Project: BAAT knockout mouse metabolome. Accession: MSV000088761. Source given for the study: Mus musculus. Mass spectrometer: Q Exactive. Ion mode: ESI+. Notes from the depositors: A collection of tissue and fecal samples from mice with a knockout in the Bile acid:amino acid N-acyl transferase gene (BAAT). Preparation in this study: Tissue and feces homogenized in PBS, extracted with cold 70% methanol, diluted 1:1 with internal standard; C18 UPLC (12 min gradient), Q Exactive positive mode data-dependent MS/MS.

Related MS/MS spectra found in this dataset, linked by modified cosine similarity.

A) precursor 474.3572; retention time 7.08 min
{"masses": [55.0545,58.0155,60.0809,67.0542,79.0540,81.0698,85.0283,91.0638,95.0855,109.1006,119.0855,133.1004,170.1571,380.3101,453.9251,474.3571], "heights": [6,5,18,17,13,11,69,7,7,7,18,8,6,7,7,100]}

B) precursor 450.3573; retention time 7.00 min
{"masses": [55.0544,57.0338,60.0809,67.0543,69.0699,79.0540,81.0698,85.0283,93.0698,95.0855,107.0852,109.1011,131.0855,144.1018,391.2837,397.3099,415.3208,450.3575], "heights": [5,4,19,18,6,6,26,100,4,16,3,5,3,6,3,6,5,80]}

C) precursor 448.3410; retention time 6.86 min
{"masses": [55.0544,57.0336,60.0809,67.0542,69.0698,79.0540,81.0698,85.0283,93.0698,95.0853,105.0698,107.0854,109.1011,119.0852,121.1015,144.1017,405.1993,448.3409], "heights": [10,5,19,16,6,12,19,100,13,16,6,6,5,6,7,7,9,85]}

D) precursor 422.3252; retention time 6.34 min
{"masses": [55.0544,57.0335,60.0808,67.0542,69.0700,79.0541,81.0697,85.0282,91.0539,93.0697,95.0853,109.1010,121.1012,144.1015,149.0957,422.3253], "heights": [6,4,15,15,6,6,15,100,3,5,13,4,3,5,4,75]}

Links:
B - D: 28.0321 (+C2H4)
B - C: 2.0163 (+H2)
A - B: 23.9998 (+C2)

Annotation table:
B: Fragments are those of a acylcarnitine. Mass fits CAR 20:3, C27H47NO4, as [M+H]+.
D: Lipid: CAR 18:3 (C25H43NO4, [M+H]+). Double-bond position and branching are not determined.
C: [M+H]+ of CAR 20:4, C27H45NO4; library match, given at the level the spectrum supports. Double-bond position and branching are not determined.
A: Composition C29H48NO4+; not identified further. Likely class: Fatty Acyls.
